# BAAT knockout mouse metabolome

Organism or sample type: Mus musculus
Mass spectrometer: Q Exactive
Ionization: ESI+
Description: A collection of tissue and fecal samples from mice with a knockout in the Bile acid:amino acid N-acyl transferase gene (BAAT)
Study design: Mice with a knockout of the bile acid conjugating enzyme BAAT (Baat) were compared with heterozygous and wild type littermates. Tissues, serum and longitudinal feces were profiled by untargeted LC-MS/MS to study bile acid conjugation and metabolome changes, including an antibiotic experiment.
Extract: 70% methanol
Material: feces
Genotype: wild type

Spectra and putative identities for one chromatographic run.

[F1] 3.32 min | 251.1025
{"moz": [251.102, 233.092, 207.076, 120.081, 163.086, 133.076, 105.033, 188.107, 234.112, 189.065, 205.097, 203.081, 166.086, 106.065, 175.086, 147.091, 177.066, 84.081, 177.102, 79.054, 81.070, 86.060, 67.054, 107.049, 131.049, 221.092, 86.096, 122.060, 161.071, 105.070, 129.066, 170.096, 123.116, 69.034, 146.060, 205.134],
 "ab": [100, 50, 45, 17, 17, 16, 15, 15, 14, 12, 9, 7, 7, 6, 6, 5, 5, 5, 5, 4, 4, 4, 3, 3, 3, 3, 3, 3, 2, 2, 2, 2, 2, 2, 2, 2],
 "assignment": ["precursor", "C12H13N2O3+ (loss of H2O)", "C10H11N2O3+ (loss of C2H4O)", "C8H10N+", "C9H11N2O+ (loss of C3H4O3)", "C8H9N2+", "C7H5O+", "", "", "C10H9N2O2+ (loss of C2H6O2)", "C11H13N2O2+ (loss of CH2O2)", "C11H11N2O2+ (loss of CH4O2)", "C9H12NO2+ (loss of C3H3NO2)", "C7H8N+", "C10H11N2O+ (loss of C2H4O3)", "C9H11N2+", "C9H9N2O2+ (loss of C3H6O2)", "C5H10N+", "C10H13N2O+ (loss of C2H2O3)", "C6H7+", "C6H9+", "C4H8NO+", "C5H7+", "C7H7O+", "C9H7O+", "C11H13N2O3+ (loss of CH2O)", "", "C7H8NO+", "C9H9N2O+ (loss of C3H6O3)", "C8H9+", "C5H9N2O2+", "", "C9H15+", "", "", ""]}
ID: Ion formula C12H15N2O4+; adduct and structure open.

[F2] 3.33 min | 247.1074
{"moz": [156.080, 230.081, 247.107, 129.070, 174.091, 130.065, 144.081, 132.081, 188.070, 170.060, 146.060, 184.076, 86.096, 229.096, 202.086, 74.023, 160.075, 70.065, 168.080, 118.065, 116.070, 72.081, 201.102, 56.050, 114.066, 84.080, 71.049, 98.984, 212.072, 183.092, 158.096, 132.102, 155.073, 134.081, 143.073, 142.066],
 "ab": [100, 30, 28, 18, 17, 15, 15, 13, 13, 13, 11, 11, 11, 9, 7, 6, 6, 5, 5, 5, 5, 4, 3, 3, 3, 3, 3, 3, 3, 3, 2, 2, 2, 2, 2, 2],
 "assignment": ["C11H10N+ (loss of C2H5NO3)", "C13H12NO3+ (loss of NH3)", "precursor", "C10H9+", "C11H12NO+ (loss of C2H3NO2)", "C9H8N+", "C10H10N+", "C9H10N+", "C11H10NO2+ (loss of C2H5NO)", "C11H8NO+ (loss of C2H7NO2)", "C9H8NO+", "C12H10NO+ (loss of CH5NO2)", "", "C13H13N2O2+ (loss of H2O)", "C12H12NO2+ (loss of CH3NO)", "C2H4NO2+", "C10H10NO+ (loss of C3H5NO2)", "C4H8N+", "C12H10N+ (loss of CH5NO3)", "C8H8N+", "C5H10NO2+", "", "", "", "", "", "", "", "", "", "", "", "", "", "", ""]}
ID: Likely formula C13H14N2O3 ([M+H]+, ion C13H15N2O3+).
Candidates for C13H14N2O3 [M+H]+, with the chance of each: O=C(O)C1Cc2c([nH]c3ccccc23)C(CO)N1, p=43%; 2-amino-5-(1H-indol-3-yl)-4-oxopentanoic acid, NC(CC(=O)Cc1c[nH]c2ccccc12)C(=O)O, p=4%; other, p=53%

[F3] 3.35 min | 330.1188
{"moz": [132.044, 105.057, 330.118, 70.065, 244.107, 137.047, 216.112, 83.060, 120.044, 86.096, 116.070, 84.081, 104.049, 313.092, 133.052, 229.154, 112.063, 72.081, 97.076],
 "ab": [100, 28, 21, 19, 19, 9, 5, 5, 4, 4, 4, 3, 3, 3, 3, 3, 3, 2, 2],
 "assignment": ["C8H6NO+", "C7H7N+•", "precursor", "C4H8N+", "C13H14N3O2+ (loss of C2H2N2O2)", "", "C12H14N3O+", "C4H7N2+", "C7H6NO+", "", "", "", "", "", "", "", "", "", ""]}
ID: Tentative composition C15H16N5O4+.

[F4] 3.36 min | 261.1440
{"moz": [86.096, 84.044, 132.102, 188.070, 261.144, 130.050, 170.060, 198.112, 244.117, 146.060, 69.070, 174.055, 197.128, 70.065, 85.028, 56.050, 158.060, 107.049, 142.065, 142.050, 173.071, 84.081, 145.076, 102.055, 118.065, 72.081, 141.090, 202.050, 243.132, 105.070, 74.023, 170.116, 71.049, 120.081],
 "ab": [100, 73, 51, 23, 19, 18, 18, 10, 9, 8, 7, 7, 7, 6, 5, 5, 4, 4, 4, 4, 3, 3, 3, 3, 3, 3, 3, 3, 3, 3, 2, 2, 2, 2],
 "assignment": ["C5H12N+", "C4H6NO+", "C6H14NO2+", "", "precursor", "C5H8NO3+", "", "C10H16NO3+ (loss of CH5NO2)", "C11H18NO5+ (loss of NH3)", "", "", "", "", "", "", "C3H6N+", "", "", "", "C6H8NO3+", "", "", "", "C4H8NO2+", "", "", "", "", "C11H19N2O4+ (loss of H2O)", "", "", "C9H16NO2+ (loss of C2H5NO3)", "", ""]}
ID: Tentative: gamma-Glutamylleucine (C11H20N2O5, [M+H]+), CC(C)CC(N=C(O)CCC(N)C(=O)O)C(=O)O, or a close isomer.

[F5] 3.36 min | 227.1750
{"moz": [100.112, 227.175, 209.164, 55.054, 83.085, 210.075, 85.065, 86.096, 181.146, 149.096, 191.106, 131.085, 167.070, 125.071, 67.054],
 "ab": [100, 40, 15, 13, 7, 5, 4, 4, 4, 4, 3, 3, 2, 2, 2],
 "assignment": ["C6H14N+", "precursor", "C12H21N2O+ (loss of H2O)", "C4H7+", "C6H11+", "", "C5H9O+", "C5H12N+", "", "", "", "", "", "", ""]}
ID: Ion formula C12H23N2O2+; adduct and structure open.

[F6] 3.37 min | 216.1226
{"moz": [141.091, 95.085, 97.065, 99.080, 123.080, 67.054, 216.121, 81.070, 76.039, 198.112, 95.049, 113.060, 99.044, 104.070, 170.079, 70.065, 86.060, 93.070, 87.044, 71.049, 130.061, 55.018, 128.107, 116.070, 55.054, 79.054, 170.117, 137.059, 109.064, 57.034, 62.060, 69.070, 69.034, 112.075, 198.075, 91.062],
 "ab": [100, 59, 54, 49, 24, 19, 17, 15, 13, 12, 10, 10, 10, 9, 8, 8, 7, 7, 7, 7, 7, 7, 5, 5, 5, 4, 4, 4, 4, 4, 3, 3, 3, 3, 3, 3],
 "assignment": ["C8H13O2+ (loss of C2H5NO2)", "C7H11+", "C6H9O+", "C6H11O+", "C8H11O+ (loss of C2H7NO3)", "C5H7+", "precursor", "C6H9+", "C2H6NO2+", "C10H16NO3+ (loss of H2O)", "C6H7O+", "C6H9O2+", "C5H7O2+", "C4H10NO2+", "", "C4H8N+", "C4H8NO+", "C7H9+", "C4H7O2+", "C4H7O+", "", "C3H3O+", "C7H14NO+ (loss of C3H4O3)", "C5H10NO2+", "C4H7+", "C6H7+", "C9H16NO2+ (loss of CH2O2)", "", "", "", "", "", "", "", "", ""]}
ID: Ion formula C10H18NO4+; adduct and structure open.

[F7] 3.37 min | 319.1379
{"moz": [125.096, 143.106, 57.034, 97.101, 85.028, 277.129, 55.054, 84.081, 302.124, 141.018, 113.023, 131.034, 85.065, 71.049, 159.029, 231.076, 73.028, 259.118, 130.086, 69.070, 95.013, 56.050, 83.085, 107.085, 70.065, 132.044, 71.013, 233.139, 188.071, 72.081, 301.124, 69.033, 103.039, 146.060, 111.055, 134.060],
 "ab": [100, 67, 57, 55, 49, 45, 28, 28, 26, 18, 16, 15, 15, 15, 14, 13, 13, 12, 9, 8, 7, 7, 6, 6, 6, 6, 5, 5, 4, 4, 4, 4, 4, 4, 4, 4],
 "assignment": ["C8H13O+", "C8H15O2+", "C3H5O+", "C7H13+", "C4H5O2+", "C12H21O7+ (loss of C2H2O)", "C4H7+", "", "", "C6H5O4+", "C5H5O3+", "C5H7O4+", "C5H9O+", "C4H7O+", "C6H7O5+", "", "C3H5O2+", "", "", "C5H9+", "C5H3O2+", "", "C6H11+", "C8H11+", "", "", "C3H3O2+", "", "", "", "", "C4H5O+", "C4H7O3+", "", "", ""]}
ID: Level 4: C14H22O8 | [M+H]+.

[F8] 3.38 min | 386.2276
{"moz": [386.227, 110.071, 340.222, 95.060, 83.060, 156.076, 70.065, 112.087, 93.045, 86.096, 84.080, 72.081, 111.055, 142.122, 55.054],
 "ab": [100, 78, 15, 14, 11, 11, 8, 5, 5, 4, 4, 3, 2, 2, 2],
 "assignment": ["precursor", "C5H8N3+", "C17H30N3O4+ (loss of CH2O2)", "C5H7N2+", "C4H7N2+", "C6H10N3O2+", "C4H8N+", "C5H10N3+", "C5H5N2+", "C5H12N+", "C5H10N+", "", "", "", ""]}
ID: Tentative composition C18H32N3O6+. Likely class: Carboxylic acids and derivatives.

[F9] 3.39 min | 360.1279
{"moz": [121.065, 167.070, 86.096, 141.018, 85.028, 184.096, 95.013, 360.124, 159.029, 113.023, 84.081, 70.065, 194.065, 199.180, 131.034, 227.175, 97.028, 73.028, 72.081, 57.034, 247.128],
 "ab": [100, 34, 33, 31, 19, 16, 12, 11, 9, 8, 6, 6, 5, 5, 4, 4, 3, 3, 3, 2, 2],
 "assignment": ["C8H9O+", "C9H11O3+", "", "C6H5O4+", "C4H5O2+", "C9H14NO3+", "C5H3O2+", "", "C6H7O5+", "C5H5O3+", "", "", "C6H12NO6+", "", "C5H7O4+", "", "", "", "", "", ""]}
ID: Ion formula C15H22NO9+; adduct and structure open.

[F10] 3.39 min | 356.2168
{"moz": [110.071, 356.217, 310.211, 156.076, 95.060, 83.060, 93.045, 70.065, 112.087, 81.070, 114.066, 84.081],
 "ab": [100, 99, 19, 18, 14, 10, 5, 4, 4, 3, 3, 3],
 "assignment": ["C5H8N3+", "precursor", "C16H28N3O3+ (loss of CH2O2)", "C6H10N3O2+", "C5H7N2+", "C4H7N2+", "C5H5N2+", "", "", "", "", ""]}
ID: Likely formula C17H29N3O5 ([M+H]+, ion C17H30N3O5+). Likely class: Carboxylic acids and derivatives.

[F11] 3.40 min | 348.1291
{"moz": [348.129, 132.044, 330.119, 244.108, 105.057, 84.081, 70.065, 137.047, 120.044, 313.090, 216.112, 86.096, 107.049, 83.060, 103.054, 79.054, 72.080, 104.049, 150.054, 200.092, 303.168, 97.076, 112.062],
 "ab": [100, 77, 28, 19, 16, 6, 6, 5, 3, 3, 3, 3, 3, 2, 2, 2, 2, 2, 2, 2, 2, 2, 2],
 "assignment": ["precursor", "C8H6NO+", "C15H16N5O4+ (loss of H2O)", "C13H14N3O2+", "C7H7N+•", "C5H10N+", "C4H8N+", "", "C7H6NO+", "", "", "", "", "", "", "", "", "", "", "", "", "", ""]}
ID: Ion formula C15H18N5O5+; adduct and structure open. This ion alone may not settle the call.

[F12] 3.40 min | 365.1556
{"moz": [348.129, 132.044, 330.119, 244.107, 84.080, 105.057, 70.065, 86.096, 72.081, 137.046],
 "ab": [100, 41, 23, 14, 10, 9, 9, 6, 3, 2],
 "assignment": ["C15H18N5O5+ (loss of NH3)", "C8H6NO+", "C15H16N5O4+ (loss of H2O + NH3)", "C13H14N3O2+", "C5H10N+", "", "C4H8N+", "C5H12N+", "", ""]}
ID: Ion formula C15H21N6O5+; adduct and structure open.
